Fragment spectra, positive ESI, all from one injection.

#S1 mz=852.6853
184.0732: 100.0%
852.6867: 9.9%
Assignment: Level 3: PC O-42:4 | C50H94NO7P | [M+H]+.
Peaks: 184.0732 C5H15NO4P+; 852.6867 C50H95NO7P+ precursor

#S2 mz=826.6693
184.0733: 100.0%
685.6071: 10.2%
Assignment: ether phosphatidylcholine; PC O-40:3; C48H92NO7P; [M+H]+.
Peaks: 184.0733 C5H15NO4P+

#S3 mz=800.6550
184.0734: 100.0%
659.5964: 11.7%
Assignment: [M+H]+ of PC O-38:2, C46H90NO7P (rule-based lipid annotation).
Peaks: 184.0734 C5H15NO4P+; 659.5964 C43H79O4+

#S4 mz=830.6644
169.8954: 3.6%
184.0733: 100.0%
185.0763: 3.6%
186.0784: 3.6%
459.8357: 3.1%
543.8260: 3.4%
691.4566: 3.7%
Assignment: Fragments are those of a phosphatidylcholine. Mass fits PC 39:1, C47H92NO8P, as [M+H]+.
Peaks: 184.0733 C5H15NO4P+

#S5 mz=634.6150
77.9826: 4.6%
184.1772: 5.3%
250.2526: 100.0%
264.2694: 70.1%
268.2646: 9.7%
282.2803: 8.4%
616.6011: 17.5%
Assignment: Fragments are those of a ceramide. Mass fits Cer 41:2;O2, C41H79NO3, as [M+H]+.
Peaks: 250.2526 C17H32N+; 264.2694 C18H34N+; 268.2646 C17H34NO+; 282.2803 C18H36NO+; 616.6011 C41H78NO2+ (loss of H2O)

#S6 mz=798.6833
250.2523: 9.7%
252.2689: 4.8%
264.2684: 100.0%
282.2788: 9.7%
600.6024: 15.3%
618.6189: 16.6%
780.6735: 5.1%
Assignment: Fragments are those of a hexosylceramide. Mass fits HexCer 18:1;O2/23:0, C47H91NO8, as [M+H]+. Double-bond positions are not determined.
Peaks: 250.2523 C17H32N+; 252.2689 C17H34N+; 264.2684 C18H34N+; 282.2788 C18H36NO+; 618.6189 C41H80NO2+; 780.6735 C47H90NO7+ (loss of H2O)

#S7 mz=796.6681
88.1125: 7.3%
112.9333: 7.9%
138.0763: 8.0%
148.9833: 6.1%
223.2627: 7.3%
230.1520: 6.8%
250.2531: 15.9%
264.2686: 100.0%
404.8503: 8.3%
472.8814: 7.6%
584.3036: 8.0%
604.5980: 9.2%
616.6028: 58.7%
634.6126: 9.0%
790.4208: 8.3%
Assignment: Fragments are those of a hexosylceramide. Mass fits HexCer 18:1;O2/23:1, C47H89NO8, as [M+H]+. Double-bond positions are not determined.
Peaks: 88.1125 C5H14N+; 138.0763 C4H12NO4+; 250.2531 C17H32N+; 264.2686 C18H34N+; 616.6028 C41H78NO2+; 634.6126 C41H80NO3+

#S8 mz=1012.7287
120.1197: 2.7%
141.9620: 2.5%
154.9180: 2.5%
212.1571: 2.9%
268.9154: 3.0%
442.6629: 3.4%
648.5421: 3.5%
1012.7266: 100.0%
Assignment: No confident match or formula.

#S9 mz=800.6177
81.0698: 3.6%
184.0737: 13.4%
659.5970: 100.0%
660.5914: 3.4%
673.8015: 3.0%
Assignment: Composition C45H87NO8P+; not identified further. Class: Glycerophospholipids.
Peaks: 184.0737 C5H15NO4P+; 659.5970 C43H79O4+

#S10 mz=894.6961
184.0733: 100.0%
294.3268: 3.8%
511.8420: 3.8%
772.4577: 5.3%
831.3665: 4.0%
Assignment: Level 3: PC 44:4 | C52H96NO8P | [M+H]+.
Peaks: 184.0733 C5H15NO4P+

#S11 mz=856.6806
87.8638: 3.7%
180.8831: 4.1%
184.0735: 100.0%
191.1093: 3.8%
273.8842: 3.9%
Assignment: Composition C49H95NO8P+; not identified further.
Peaks: 184.0735 C5H15NO4P+

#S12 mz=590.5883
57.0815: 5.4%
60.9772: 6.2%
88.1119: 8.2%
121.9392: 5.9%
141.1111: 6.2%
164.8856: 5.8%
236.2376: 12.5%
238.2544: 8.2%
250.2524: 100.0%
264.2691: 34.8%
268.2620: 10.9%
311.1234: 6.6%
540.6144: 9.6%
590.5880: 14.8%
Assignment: Fragments are those of a ceramide. Mass fits Cer 39:1;O2, C39H77NO3, as [M+H-H2O]+.
Peaks: 88.1119 C5H14N+; 236.2376 C16H30N+; 250.2524 C17H32N+; 264.2691 C18H34N+; 590.5880 C39H76NO2+ precursor

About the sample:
Species: Homo sapiens
MS platform: Thermo Q Exactive Orbitrap
Sample: material: prostate cancer cells; genotype: THEM6 knockout 1 (CRISPR); strain: 22Rv1; extract: butanol-methanol 1:1; chromatography: Reversed phase; Acquity CSH C18 (100 x 2.1mm, 1.7um)
Data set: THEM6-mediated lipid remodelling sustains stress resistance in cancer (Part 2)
